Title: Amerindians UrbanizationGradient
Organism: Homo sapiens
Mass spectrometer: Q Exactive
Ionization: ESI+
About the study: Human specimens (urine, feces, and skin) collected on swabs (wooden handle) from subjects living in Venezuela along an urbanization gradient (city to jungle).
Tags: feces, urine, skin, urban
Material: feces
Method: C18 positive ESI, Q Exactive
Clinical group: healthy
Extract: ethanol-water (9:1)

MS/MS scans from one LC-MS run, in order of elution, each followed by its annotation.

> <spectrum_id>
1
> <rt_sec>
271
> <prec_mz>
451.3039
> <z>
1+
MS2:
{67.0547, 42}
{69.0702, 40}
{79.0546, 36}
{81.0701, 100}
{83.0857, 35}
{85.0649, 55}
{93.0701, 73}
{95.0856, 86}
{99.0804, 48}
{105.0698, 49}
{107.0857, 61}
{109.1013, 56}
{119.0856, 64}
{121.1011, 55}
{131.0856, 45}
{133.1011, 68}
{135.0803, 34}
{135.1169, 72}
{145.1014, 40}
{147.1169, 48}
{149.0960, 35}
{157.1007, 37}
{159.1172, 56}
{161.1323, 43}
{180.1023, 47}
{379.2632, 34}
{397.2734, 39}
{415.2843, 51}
Ion formula C26H43O6+; adduct and structure open. Estimated probability 0.95.
Peak formulas, by exact mass: 415.2843 C26H39O4+ (loss of 2 H2O); 397.2734 C26H37O3+ (loss of 3 H2O); 379.2632 C26H35O2+ (loss of H8O4); 161.1323 C12H17+; 159.1172 C12H15+; 157.1007 C12H13+; 149.0960 C10H13O+; 147.1169 C11H15+; 145.1014 C11H13+; 135.1169 C10H15+; 135.0803 C9H11O+; 133.1011 C10H13+; 131.0856 C10H11+; 121.1011 C9H13+; 119.0856 C9H11+; 109.1013 C8H13+; 107.0857 C8H11+; 105.0698 C8H9+; 99.0804 C6H11O+; 95.0856 C7H11+; 93.0701 C7H9+; 85.0649 C5H9O+; 83.0857 C6H11+; 81.0701 C6H9+; 79.0546 C6H7+; 69.0702 C5H9+; 67.0547 C5H7+

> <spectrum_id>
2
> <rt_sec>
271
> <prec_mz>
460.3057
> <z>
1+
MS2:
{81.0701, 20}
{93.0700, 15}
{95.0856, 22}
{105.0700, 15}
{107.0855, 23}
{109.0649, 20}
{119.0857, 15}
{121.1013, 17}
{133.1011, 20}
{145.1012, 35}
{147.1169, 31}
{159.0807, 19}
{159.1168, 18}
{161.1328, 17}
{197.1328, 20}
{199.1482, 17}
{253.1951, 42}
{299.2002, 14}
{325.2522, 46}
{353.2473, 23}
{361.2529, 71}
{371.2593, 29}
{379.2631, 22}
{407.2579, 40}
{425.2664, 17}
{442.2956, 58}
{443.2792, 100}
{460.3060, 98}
Ion formula C27H42NO5+; adduct and structure open. Estimated probability 0.99.
Peak formulas, by exact mass: 460.3060 precursor; 443.2792 C27H39O5+ (loss of NH3); 442.2956 C27H40NO4+ (loss of H2O); 407.2579 C27H35O3+ (loss of 2 H2O + NH3); 379.2631 C26H35O2+ (loss of CH7NO3); 371.2593 C24H35O3+ (loss of C3H7NO2); 361.2529 C26H33O+ (loss of CH9NO4); 353.2473 C24H33O2+; 325.2522 C23H33O+; 299.2002 C20H27O2+; 253.1951 C19H25+; 199.1482 C15H19+; 197.1328 C15H17+; 161.1328 C12H17+; 159.1168 C12H15+; 159.0807 C11H11O+; 147.1169 C11H15+; 145.1012 C11H13+; 133.1011 C10H13+; 121.1013 C9H13+; 119.0857 C9H11+; 109.0649 C7H9O+; 107.0855 C8H11+; 105.0700 C8H9+; 95.0856 C7H11+; 93.0700 C7H9+; 81.0701 C6H9+

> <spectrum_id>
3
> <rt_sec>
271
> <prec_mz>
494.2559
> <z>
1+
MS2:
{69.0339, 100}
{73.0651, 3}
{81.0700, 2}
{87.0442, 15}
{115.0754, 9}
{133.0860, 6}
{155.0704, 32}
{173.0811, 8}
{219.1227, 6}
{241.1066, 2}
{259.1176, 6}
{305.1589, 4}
Ion C22H40NO11+, likely [M+NH4]+ of C22H36O11; structure open. Class: Carboxylic acids and derivatives. Estimated probability 0.96.
Possible structures for C22H36O11 [M+NH4]+ (probability): CCOC(=O)CC(C)OC(=O)CC(C)OC(=O)CC(C)OC(=O)CC(C)OC(=O)CC(C)O (in silico): 0.19; something else: 0.81
Peak formulas, by exact mass: 305.1589 C14H25O7+; 259.1176 C12H19O6+; 219.1227 C10H19O5+; 173.0811 C8H13O4+; 155.0704 C8H11O3+; 133.0860 C6H13O3+; 115.0754 C6H11O2+; 87.0442 C4H7O2+; 69.0339 C4H5O+

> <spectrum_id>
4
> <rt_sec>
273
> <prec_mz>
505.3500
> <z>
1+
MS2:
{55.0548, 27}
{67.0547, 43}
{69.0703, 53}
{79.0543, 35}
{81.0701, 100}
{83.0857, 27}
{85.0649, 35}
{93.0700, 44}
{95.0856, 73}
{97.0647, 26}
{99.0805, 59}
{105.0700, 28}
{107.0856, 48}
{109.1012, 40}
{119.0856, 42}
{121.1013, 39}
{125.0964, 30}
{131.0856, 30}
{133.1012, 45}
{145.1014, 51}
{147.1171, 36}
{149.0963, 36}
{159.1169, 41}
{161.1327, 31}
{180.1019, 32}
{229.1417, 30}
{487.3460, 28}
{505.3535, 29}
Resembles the [M+H-H2O]+ spectrum of Cucurbitacin IIb (CC(C)(O)CCC(=O)C(C)(O)C1C(O)CC2(C)C3CC=C4C(CC(O)C(O)C4(C)C)C3(C)C(=O)CC12C, m/z 503.3367); the precursor differs by +H2. 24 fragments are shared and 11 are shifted. Ion formula C30H49O6+. The link is tentative.
Peak formulas, by exact mass: 505.3535 precursor; 161.1327 C12H17+; 159.1169 C12H15+; 149.0963 C10H13O+; 147.1171 C11H15+; 145.1014 C11H13+; 133.1012 C10H13+; 131.0856 C10H11+; 125.0964 C8H13O+; 121.1013 C9H13+; 119.0856 C9H11+; 109.1012 C8H13+; 107.0856 C8H11+; 105.0700 C8H9+; 99.0805 C6H11O+; 97.0647 C6H9O+; 95.0856 C7H11+; 93.0700 C7H9+; 85.0649 C5H9O+; 83.0857 C6H11+; 81.0701 C6H9+; 79.0543 C6H7+; 69.0703 C5H9+; 67.0547 C5H7+; 55.0548 C4H7+

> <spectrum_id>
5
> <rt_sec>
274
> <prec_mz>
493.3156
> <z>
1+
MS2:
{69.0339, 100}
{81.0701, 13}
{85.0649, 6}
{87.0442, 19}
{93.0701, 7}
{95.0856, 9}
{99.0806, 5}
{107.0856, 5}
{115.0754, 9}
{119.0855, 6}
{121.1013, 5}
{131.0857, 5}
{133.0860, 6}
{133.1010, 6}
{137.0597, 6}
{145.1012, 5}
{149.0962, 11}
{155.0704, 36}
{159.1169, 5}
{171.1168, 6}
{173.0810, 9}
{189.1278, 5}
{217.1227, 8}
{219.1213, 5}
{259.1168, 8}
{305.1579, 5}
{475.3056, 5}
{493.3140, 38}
Tentative composition C28H45O7+. Estimated probability 0.70.
Peak formulas, by exact mass: 493.3140 precursor; 475.3056 C28H43O6+ (loss of H2O); 259.1168 C12H19O6+; 217.1227 C14H17O2+; 189.1278 C13H17O+; 173.0810 C8H13O4+; 171.1168 C13H15+; 159.1169 C12H15+; 155.0704 C8H11O3+; 149.0962 C10H13O+; 145.1012 C11H13+; 137.0597 C8H9O2+; 133.1010 C10H13+; 131.0857 C10H11+; 121.1013 C9H13+; 119.0855 C9H11+; 115.0754 C6H11O2+; 107.0856 C8H11+; 99.0806 C6H11O+; 95.0856 C7H11+; 93.0701 C7H9+; 87.0442 C4H7O2+; 85.0649 C5H9O+; 81.0701 C6H9+; 69.0339 C4H5O+

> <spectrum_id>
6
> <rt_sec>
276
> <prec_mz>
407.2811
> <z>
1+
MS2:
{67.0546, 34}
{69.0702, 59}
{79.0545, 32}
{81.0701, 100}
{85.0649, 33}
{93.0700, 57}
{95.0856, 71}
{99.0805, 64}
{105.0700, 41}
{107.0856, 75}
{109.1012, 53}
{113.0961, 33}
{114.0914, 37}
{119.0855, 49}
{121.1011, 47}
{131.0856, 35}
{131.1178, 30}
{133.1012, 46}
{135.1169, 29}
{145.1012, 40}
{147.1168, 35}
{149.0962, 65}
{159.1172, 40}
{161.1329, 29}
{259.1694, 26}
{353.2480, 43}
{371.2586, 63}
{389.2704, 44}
Ion formula C24H39O5+; adduct and structure open. Estimated probability 1.00.
Peak formulas, by exact mass: 389.2704 C24H37O4+ (loss of H2O); 371.2586 C24H35O3+ (loss of 2 H2O); 353.2480 C24H33O2+ (loss of 3 H2O); 259.1694 C17H23O2+; 161.1329 C12H17+; 159.1172 C12H15+; 149.0962 C10H13O+; 147.1168 C11H15+; 145.1012 C11H13+; 135.1169 C10H15+; 133.1012 C10H13+; 131.0856 C10H11+; 121.1011 C9H13+; 119.0855 C9H11+; 113.0961 C7H13O+; 109.1012 C8H13+; 107.0856 C8H11+; 105.0700 C8H9+; 99.0805 C6H11O+; 95.0856 C7H11+; 93.0700 C7H9+; 85.0649 C5H9O+; 81.0701 C6H9+; 79.0545 C6H7+; 69.0702 C5H9+; 67.0546 C5H7+

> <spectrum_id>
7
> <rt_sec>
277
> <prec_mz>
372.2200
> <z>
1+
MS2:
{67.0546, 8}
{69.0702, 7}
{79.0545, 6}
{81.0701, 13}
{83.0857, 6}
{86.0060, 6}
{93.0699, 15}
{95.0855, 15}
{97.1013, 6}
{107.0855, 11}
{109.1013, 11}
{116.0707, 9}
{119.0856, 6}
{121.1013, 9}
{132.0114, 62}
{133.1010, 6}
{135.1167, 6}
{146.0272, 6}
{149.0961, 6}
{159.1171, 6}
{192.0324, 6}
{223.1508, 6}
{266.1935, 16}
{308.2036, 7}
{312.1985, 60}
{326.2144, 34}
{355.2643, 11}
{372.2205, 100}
Ion C19H34NO4S+, likely [M+H]+ of C19H33NO4S; structure open. Estimated probability 0.88.
Peak formulas, by exact mass: 372.2205 precursor; 326.2144 C18H32NO2S+ (loss of CH2O2); 312.1985 C17H30NO2S+ (loss of C2H4O2); 308.2036 C18H30NOS+ (loss of CH2O2 + H2O); 266.1935 C16H28NS+; 223.1508 C14H23S+; 192.0324 C6H10NO4S+; 159.1171 C12H15+; 149.0961 C10H13O+; 146.0272 C5H8NO2S+; 135.1167 C10H15+; 133.1010 C10H13+; 132.0114 C4H6NO2S+; 121.1013 C9H13+; 119.0856 C9H11+; 116.0707 C5H10NO2+; 109.1013 C8H13+; 107.0855 C8H11+; 97.1013 C7H13+; 95.0855 C7H11+; 93.0699 C7H9+; 86.0060 C3H4NS+; 83.0857 C6H11+; 81.0701 C6H9+; 79.0545 C6H7+; 69.0702 C5H9+; 67.0546 C5H7+

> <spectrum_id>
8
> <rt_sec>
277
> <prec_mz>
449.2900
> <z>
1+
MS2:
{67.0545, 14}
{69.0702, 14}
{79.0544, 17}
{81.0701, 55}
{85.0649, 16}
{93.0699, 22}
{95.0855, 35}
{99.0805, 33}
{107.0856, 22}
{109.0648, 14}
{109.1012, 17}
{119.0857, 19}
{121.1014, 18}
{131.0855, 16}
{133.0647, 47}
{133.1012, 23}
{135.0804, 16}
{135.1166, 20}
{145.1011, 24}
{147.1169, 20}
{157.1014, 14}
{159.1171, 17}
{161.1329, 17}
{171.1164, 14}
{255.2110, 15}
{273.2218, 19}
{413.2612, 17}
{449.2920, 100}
Ion formula C26H41O6+; adduct and structure open. Estimated probability 1.00.
Peak formulas, by exact mass: 449.2920 precursor; 273.2218 C19H29O+; 255.2110 C19H27+; 171.1164 C13H15+; 161.1329 C12H17+; 159.1171 C12H15+; 157.1014 C12H13+; 147.1169 C11H15+; 145.1011 C11H13+; 135.1166 C10H15+; 135.0804 C9H11O+; 133.1012 C10H13+; 133.0647 C9H9O+; 131.0855 C10H11+; 121.1014 C9H13+; 119.0857 C9H11+; 109.1012 C8H13+; 109.0648 C7H9O+; 107.0856 C8H11+; 99.0805 C6H11O+; 95.0855 C7H11+; 93.0699 C7H9+; 85.0649 C5H9O+; 81.0701 C6H9+; 79.0544 C6H7+; 69.0702 C5H9+; 67.0545 C5H7+

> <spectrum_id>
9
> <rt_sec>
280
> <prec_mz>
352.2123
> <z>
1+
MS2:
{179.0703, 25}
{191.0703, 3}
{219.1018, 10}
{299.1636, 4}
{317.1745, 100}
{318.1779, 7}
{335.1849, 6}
Ion C19H30NO5+, likely [M+NH4]+ of C19H26O5; structure open. Estimated probability 0.99.
Peak formulas, by exact mass: 335.1849 C19H27O5+ (loss of NH3); 317.1745 C19H25O4+ (loss of H2O + NH3); 219.1018 C13H15O3+; 179.0703 C10H11O3+

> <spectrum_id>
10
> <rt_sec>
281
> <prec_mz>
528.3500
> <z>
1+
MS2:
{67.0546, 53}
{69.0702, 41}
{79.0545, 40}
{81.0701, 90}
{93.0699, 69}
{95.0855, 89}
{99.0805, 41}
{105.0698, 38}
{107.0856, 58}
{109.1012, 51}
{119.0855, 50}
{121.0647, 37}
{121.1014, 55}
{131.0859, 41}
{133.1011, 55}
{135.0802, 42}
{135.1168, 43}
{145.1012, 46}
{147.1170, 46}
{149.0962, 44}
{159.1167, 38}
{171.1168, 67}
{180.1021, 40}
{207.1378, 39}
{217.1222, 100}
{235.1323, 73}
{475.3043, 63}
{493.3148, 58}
Ion formula C28H50NO8+; adduct and structure open. Estimated probability 0.92.
Peak formulas, by exact mass: 493.3148 C28H45O7+ (loss of H2O + NH3); 475.3043 C28H43O6+ (loss of 2 H2O + NH3); 235.1323 C14H19O3+; 217.1222 C14H17O2+; 207.1378 C13H19O2+; 180.1021 C10H14NO2+; 171.1168 C13H15+; 159.1167 C12H15+; 149.0962 C10H13O+; 147.1170 C11H15+; 145.1012 C11H13+; 135.1168 C10H15+; 135.0802 C9H11O+; 133.1011 C10H13+; 131.0859 C10H11+; 121.1014 C9H13+; 121.0647 C8H9O+; 119.0855 C9H11+; 109.1012 C8H13+; 107.0856 C8H11+; 105.0698 C8H9+; 99.0805 C6H11O+; 95.0855 C7H11+; 93.0699 C7H9+; 81.0701 C6H9+; 79.0545 C6H7+; 69.0702 C5H9+; 67.0546 C5H7+

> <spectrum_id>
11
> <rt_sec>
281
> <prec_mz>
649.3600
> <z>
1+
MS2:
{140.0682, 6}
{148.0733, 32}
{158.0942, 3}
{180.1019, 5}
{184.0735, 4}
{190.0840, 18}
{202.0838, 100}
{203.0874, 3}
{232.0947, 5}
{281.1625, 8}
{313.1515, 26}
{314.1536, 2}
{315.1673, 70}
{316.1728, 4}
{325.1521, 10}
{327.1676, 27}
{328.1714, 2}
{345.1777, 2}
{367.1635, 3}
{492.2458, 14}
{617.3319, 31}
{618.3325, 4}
No annotation.

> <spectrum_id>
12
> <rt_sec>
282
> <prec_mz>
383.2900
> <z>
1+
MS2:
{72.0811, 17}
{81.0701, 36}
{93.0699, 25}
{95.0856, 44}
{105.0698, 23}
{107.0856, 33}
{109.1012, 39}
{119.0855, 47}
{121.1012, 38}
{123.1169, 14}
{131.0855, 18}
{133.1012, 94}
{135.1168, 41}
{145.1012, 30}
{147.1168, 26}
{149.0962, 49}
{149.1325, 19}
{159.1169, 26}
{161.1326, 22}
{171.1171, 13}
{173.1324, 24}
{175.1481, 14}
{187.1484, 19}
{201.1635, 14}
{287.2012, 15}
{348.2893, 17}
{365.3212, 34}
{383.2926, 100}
Tentative composition C21H39N2O4+. Estimated probability 0.59.
Peak formulas, by exact mass: 383.2926 precursor; 287.2012 C19H27O2+ (loss of C2H12N2O2); 201.1635 C15H21+; 187.1484 C14H19+; 175.1481 C13H19+; 173.1324 C13H17+; 171.1171 C13H15+; 161.1326 C12H17+; 159.1169 C12H15+; 149.1325 C11H17+; 149.0962 C10H13O+; 147.1168 C11H15+; 145.1012 C11H13+; 135.1168 C10H15+; 133.1012 C10H13+; 131.0855 C10H11+; 123.1169 C9H15+; 121.1012 C9H13+; 119.0855 C9H11+; 109.1012 C8H13+; 107.0856 C8H11+; 105.0698 C8H9+; 95.0856 C7H11+; 93.0699 C7H9+; 81.0701 C6H9+; 72.0811 C4H10N+

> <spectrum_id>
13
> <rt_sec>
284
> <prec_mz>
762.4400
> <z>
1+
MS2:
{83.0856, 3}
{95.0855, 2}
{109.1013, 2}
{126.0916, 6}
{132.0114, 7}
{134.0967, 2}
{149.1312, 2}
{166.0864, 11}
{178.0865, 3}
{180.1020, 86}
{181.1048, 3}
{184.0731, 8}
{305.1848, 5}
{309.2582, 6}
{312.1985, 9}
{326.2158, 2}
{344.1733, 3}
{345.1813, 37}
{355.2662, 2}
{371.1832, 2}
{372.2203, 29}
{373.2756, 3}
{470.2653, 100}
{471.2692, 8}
No confident match or formula.

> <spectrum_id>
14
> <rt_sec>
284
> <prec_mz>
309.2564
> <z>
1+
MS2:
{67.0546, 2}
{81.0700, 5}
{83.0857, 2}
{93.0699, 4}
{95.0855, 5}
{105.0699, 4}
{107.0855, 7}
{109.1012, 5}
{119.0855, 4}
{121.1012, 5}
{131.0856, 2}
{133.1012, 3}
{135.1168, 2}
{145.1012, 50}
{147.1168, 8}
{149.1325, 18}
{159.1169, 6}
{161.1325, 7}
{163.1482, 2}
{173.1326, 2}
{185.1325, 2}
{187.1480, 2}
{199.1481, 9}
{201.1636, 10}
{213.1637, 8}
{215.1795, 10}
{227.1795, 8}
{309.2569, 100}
Ion formula C23H33+; adduct and structure open. May be an in-source fragment. Estimated probability 0.96.
Peak formulas, by exact mass: 309.2569 precursor; 227.1795 C17H23+ (loss of C6H10); 215.1795 C16H23+ (loss of C7H10); 213.1637 C16H21+ (loss of C7H12); 201.1636 C15H21+; 199.1481 C15H19+; 187.1480 C14H19+; 185.1325 C14H17+; 173.1326 C13H17+; 163.1482 C12H19+; 161.1325 C12H17+; 159.1169 C12H15+; 149.1325 C11H17+; 147.1168 C11H15+; 145.1012 C11H13+; 135.1168 C10H15+; 133.1012 C10H13+; 131.0856 C10H11+; 121.1012 C9H13+; 119.0855 C9H11+; 109.1012 C8H13+; 107.0855 C8H11+; 105.0699 C8H9+; 95.0855 C7H11+; 93.0699 C7H9+; 83.0857 C6H11+; 81.0700 C6H9+; 67.0546 C5H7+

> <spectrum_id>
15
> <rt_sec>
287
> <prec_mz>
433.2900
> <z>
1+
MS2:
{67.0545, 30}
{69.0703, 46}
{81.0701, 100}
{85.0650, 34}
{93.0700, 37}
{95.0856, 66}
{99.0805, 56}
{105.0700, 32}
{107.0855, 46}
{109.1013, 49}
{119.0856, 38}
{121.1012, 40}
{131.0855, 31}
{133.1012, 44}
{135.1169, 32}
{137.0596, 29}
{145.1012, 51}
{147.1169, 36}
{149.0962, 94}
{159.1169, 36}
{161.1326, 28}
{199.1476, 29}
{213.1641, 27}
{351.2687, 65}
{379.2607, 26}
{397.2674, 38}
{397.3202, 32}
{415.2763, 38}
The ion is best explained as C24H42NaO5+.
Peak formulas, by exact mass: 213.1641 C16H21+; 199.1476 C15H19+; 161.1326 C12H17+; 159.1169 C12H15+; 149.0962 C10H13O+; 147.1169 C11H15+; 145.1012 C11H13+; 137.0596 C8H9O2+; 135.1169 C10H15+; 133.1012 C10H13+; 131.0855 C10H11+; 121.1012 C9H13+; 119.0856 C9H11+; 109.1013 C8H13+; 107.0855 C8H11+; 105.0700 C8H9+; 99.0805 C6H11O+; 95.0856 C7H11+; 93.0700 C7H9+; 85.0650 C5H9O+; 81.0701 C6H9+; 69.0703 C5H9+; 67.0545 C5H7+

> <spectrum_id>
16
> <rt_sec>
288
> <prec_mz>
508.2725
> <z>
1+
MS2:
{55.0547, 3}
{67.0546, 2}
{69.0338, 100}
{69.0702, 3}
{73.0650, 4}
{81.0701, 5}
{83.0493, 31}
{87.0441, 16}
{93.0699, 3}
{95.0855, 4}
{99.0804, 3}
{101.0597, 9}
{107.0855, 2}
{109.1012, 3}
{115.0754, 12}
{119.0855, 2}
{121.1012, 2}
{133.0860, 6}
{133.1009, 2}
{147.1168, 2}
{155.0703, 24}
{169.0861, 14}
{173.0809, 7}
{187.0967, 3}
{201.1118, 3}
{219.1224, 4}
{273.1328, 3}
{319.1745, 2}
Ion C23H42NO11+, likely [M+NH4]+ of C23H38O11; structure open. Class: Carboxylic acids and derivatives. Estimated probability 0.94.
Peak formulas, by exact mass: 219.1224 C10H19O5+; 173.0809 C8H13O4+; 169.0861 C9H13O3+; 155.0703 C8H11O3+; 133.0860 C6H13O3+; 115.0754 C6H11O2+; 101.0597 C5H9O2+; 95.0855 C7H11+; 87.0441 C4H7O2+; 83.0493 C5H7O+; 81.0701 C6H9+; 73.0650 C4H9O+; 69.0338 C4H5O+

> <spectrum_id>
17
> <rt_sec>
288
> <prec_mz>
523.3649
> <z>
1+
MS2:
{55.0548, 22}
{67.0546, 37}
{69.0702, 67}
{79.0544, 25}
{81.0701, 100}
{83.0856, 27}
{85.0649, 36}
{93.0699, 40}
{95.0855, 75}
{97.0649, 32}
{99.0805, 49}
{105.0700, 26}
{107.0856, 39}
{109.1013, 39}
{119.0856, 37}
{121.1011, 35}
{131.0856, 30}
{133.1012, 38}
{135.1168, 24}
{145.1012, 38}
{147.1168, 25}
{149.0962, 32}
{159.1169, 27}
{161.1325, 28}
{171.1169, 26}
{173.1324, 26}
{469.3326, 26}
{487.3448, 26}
Tentative composition C30H51O7+. Another ion of the same compound would help confirm this. Estimated probability 0.67.
Peak formulas, by exact mass: 469.3326 C30H45O4+ (loss of 3 H2O); 173.1324 C13H17+; 171.1169 C13H15+; 161.1325 C12H17+; 159.1169 C12H15+; 149.0962 C10H13O+; 147.1168 C11H15+; 145.1012 C11H13+; 135.1168 C10H15+; 133.1012 C10H13+; 131.0856 C10H11+; 121.1011 C9H13+; 119.0856 C9H11+; 109.1013 C8H13+; 107.0856 C8H11+; 105.0700 C8H9+; 99.0805 C6H11O+; 97.0649 C6H9O+; 95.0855 C7H11+; 93.0699 C7H9+; 85.0649 C5H9O+; 83.0856 C6H11+; 81.0701 C6H9+; 79.0544 C6H7+; 69.0702 C5H9+; 67.0546 C5H7+; 55.0548 C4H7+

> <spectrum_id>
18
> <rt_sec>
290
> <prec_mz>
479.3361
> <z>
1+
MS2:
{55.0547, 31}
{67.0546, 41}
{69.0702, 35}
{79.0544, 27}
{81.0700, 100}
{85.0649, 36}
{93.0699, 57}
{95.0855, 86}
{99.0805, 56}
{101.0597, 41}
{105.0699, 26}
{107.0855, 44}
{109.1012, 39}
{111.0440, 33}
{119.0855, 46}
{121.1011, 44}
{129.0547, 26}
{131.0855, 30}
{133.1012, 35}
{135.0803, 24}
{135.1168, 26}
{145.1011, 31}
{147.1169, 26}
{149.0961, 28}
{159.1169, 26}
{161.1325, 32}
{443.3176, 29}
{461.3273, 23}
Ion C28H47O6+, likely [M+H]+ of C28H46O6; structure open. Estimated probability 0.82.
Peak formulas, by exact mass: 461.3273 C28H45O5+ (loss of H2O); 443.3176 C28H43O4+ (loss of 2 H2O); 161.1325 C12H17+; 159.1169 C12H15+; 149.0961 C10H13O+; 147.1169 C11H15+; 145.1011 C11H13+; 135.1168 C10H15+; 135.0803 C9H11O+; 133.1012 C10H13+; 131.0855 C10H11+; 129.0547 C6H9O3+; 121.1011 C9H13+; 119.0855 C9H11+; 111.0440 C6H7O2+; 109.1012 C8H13+; 107.0855 C8H11+; 105.0699 C8H9+; 101.0597 C5H9O2+; 99.0805 C6H11O+; 95.0855 C7H11+; 93.0699 C7H9+; 85.0649 C5H9O+; 81.0700 C6H9+; 79.0544 C6H7+; 69.0702 C5H9+; 67.0546 C5H7+; 55.0547 C4H7+

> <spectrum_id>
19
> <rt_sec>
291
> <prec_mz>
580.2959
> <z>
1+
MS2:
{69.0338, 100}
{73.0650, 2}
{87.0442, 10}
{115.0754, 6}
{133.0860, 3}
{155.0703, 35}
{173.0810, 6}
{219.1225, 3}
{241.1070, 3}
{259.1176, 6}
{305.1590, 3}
Ion C26H46NO13+, likely [M+NH4]+ of C26H42O13; structure open. Class: Carboxylic acids and derivatives. Estimated probability 0.90.
Possible structures for C26H42O13 [M+NH4]+ (probability): CCOC(=O)CC(C)OC(=O)CC(C)OC(=O)CC(C)OC(=O)CC(C)OC(=O)CC(C)OC(=O)CC(C)O (in silico): 0.21; something else: 0.79
Peak formulas, by exact mass: 259.1176 C12H19O6+; 173.0810 C8H13O4+; 155.0703 C8H11O3+; 115.0754 C6H11O2+; 87.0442 C4H7O2+; 69.0338 C4H5O+

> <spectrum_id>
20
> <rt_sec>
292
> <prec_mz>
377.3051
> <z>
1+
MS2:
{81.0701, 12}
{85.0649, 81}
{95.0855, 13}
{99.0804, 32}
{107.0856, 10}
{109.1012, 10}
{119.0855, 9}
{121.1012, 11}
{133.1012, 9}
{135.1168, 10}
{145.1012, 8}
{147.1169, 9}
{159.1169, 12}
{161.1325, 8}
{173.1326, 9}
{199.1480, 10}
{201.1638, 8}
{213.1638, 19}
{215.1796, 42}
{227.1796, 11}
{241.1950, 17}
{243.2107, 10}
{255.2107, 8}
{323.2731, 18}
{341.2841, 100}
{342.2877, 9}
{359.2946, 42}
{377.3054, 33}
Ion formula C24H41O3+; adduct and structure open. Estimated probability 1.00.
Peak formulas, by exact mass: 377.3054 precursor; 359.2946 C24H39O2+ (loss of H2O); 341.2841 C24H37O+ (loss of 2 H2O); 323.2731 C24H35+ (loss of 3 H2O); 243.2107 C18H27+; 215.1796 C16H23+; 201.1638 C15H21+; 199.1480 C15H19+; 173.1326 C13H17+; 161.1325 C12H17+; 159.1169 C12H15+; 147.1169 C11H15+; 145.1012 C11H13+; 135.1168 C10H15+; 133.1012 C10H13+; 121.1012 C9H13+; 119.0855 C9H11+; 109.1012 C8H13+; 107.0856 C8H11+; 99.0804 C6H11O+; 95.0855 C7H11+; 85.0649 C5H9O+; 81.0701 C6H9+

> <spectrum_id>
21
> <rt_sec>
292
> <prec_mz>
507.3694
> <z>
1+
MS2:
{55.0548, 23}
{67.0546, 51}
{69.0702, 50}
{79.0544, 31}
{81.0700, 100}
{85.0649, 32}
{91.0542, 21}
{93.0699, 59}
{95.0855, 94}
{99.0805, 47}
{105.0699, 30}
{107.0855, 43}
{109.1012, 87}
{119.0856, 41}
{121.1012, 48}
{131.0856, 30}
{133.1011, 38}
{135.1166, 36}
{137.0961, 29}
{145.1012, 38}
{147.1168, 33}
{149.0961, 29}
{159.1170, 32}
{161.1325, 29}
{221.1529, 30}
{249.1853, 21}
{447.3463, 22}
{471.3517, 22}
Ion formula C30H51O6+; adduct and structure open. Estimated probability 1.00.
Peak formulas, by exact mass: 447.3463 C28H47O4+ (loss of C2H4O2); 249.1853 C16H25O2+; 221.1529 C14H21O2+; 161.1325 C12H17+; 159.1170 C12H15+; 149.0961 C10H13O+; 147.1168 C11H15+; 145.1012 C11H13+; 137.0961 C9H13O+; 135.1166 C10H15+; 133.1011 C10H13+; 131.0856 C10H11+; 121.1012 C9H13+; 119.0856 C9H11+; 109.1012 C8H13+; 107.0855 C8H11+; 105.0699 C8H9+; 99.0805 C6H11O+; 95.0855 C7H11+; 93.0699 C7H9+; 91.0542 C7H7+; 85.0649 C5H9O+; 81.0700 C6H9+; 79.0544 C6H7+; 69.0702 C5H9+; 67.0546 C5H7+; 55.0548 C4H7+

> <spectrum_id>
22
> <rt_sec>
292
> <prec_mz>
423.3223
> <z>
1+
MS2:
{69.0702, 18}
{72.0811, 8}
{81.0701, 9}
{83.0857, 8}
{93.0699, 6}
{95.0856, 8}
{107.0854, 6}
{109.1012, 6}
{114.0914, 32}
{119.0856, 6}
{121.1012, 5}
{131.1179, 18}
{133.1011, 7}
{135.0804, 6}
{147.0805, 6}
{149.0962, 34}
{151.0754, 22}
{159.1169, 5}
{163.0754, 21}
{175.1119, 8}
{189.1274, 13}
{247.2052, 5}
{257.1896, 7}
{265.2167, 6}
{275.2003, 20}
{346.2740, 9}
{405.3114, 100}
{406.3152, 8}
Ion formula C24H43N2O4+; adduct and structure open. Estimated probability 0.92.
Peak formulas, by exact mass: 405.3114 C24H41N2O3+ (loss of H2O); 346.2740 C22H36NO2+ (loss of C2H7NO2); 275.2003 C18H27O2+; 265.2167 C17H29O2+; 247.2052 C17H27O+; 189.1274 C13H17O+; 175.1119 C12H15O+; 163.0754 C10H11O2+; 159.1169 C12H15+; 151.0754 C9H11O2+; 149.0962 C10H13O+; 147.0805 C10H11O+; 135.0804 C9H11O+; 133.1011 C10H13+; 131.1179 C6H15N2O+; 121.1012 C9H13+; 119.0856 C9H11+; 114.0914 C6H12NO+; 109.1012 C8H13+; 107.0854 C8H11+; 95.0856 C7H11+; 93.0699 C7H9+; 83.0857 C6H11+; 81.0701 C6H9+; 72.0811 C4H10N+; 69.0702 C5H9+
